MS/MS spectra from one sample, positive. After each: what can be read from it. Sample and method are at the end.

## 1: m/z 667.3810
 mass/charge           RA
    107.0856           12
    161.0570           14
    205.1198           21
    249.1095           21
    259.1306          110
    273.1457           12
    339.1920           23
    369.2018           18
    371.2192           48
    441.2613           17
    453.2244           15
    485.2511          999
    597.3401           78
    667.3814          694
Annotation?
Ion C37H56NaO9+, likely [M+Na]+ of C37H56O9; structure open. Retention 12.2 min.

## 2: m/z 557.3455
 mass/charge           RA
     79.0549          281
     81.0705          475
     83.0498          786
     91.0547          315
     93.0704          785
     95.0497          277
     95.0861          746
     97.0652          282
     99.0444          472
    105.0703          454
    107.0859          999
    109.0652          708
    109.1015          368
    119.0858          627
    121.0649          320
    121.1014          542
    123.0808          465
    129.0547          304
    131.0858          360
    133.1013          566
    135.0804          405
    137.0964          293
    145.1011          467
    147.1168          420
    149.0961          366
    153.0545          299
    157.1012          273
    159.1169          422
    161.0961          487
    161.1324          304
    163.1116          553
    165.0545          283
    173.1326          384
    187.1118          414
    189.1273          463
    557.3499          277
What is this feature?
Composition C33H49O7+; not identified further. Retention 12.1 min.

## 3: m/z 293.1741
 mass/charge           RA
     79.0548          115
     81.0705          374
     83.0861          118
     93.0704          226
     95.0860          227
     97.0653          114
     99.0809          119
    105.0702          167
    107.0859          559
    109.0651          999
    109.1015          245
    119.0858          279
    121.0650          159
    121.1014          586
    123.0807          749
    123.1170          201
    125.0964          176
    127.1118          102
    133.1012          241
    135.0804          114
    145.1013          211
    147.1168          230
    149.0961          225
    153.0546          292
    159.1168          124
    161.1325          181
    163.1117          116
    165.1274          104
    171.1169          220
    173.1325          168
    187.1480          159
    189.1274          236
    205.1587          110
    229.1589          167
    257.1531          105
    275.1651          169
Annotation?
Assigned ions: 123.0807 C8H11O+, 121.1014 C9H13+, 109.0651 C7H9O+, 107.0859 C8H11+. Composition C17H25O4+; not identified further. Retention 12.1 min.

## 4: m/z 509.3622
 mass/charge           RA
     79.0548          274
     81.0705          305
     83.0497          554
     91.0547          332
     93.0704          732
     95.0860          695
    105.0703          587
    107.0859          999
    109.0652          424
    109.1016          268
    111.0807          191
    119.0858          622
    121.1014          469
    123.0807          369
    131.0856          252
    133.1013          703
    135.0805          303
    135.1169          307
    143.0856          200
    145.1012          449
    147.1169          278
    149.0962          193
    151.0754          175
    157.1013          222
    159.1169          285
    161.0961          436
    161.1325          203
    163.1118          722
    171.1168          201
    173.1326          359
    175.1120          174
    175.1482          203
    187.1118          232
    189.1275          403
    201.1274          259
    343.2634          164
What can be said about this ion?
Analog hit: enoxolone | CC1(C(=O)O)CCC2(C)CCC3(C)C(=CC(=O)C4C5(C)CCC(O)C(C)(C)C5CCC43C)C2C1 | [M+H-H2O]+ | delta +56.0262 | +C3H4O. (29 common, 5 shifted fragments) Ion formula C33H49O4+. The formula is firmer than the structure. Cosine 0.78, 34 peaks. Retention 12.2 min.

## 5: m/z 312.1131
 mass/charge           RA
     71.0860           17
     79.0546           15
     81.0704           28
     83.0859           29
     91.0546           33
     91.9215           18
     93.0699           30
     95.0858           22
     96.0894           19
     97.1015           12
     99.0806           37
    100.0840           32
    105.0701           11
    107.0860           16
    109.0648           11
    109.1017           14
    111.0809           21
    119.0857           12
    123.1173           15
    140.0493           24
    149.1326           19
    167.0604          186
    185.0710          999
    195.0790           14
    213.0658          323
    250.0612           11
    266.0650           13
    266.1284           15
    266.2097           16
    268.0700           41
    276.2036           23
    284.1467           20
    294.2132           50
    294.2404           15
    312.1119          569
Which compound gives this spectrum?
Fragments: 185.0710 C11H9N2O+, 167.0604 C11H7N2+. Ion C20H14N3O+, likely [M+H]+ of C20H13N3O; structure open. Retention 12.0 min.
Candidates for C20H13N3O [M+H]+, with the chance of each: (1H-Indol-3-yl)(9H-pyrido[3,4-b]indol-1-yl)methanone, O=C(c1c[nH]c2ccccc12)c1nccc2c1[nH]c1ccccc12, p=0.16; Marinoquinoline F, O=C(c1c[nH]c2ccccc12)c1nc2ccccc2c2cc[nH]c12, p=0.10; something else, p=0.74

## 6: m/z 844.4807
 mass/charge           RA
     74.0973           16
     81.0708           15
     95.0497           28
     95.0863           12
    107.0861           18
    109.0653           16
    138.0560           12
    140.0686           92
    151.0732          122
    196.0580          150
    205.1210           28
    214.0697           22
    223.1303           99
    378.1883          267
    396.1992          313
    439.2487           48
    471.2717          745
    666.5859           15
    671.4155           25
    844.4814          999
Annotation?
Fragment formulas: 471.2717 C26H40NaO6+, 396.1992 C18H31NNaO7+, 378.1883 C18H29NNaO6+. Ion C44H71NNaO13+, likely [M+Na]+ of C44H71NO13; structure open. Class: Macrolides and analogues. Retention 12.1 min.

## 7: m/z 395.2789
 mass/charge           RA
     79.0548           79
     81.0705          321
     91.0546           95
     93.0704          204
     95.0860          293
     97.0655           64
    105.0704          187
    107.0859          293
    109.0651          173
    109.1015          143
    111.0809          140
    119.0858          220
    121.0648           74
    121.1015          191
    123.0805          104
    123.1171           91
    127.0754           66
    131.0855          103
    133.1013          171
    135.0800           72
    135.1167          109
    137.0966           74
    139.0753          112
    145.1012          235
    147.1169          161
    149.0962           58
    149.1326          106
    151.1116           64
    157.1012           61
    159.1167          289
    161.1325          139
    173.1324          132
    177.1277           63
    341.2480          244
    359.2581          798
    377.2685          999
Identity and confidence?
Ion formula probably C23H39O5+. Retention 11.9 min.

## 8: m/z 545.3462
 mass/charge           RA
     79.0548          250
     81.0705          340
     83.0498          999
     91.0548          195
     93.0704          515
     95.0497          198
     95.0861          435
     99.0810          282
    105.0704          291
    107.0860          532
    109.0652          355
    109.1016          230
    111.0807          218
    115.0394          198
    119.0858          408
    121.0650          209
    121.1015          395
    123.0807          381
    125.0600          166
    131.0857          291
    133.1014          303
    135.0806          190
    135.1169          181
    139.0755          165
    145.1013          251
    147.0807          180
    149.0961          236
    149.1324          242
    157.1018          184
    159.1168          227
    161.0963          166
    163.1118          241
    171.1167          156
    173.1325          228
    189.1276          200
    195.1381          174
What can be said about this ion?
Composition C32H49O7+; not identified further. Retention 12.0 min.

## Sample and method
Sample origin: Streptomyces scabies
MS platform: Q Exactive
Extract: methanol
Medium: YMS
Genotype: wild type
Project: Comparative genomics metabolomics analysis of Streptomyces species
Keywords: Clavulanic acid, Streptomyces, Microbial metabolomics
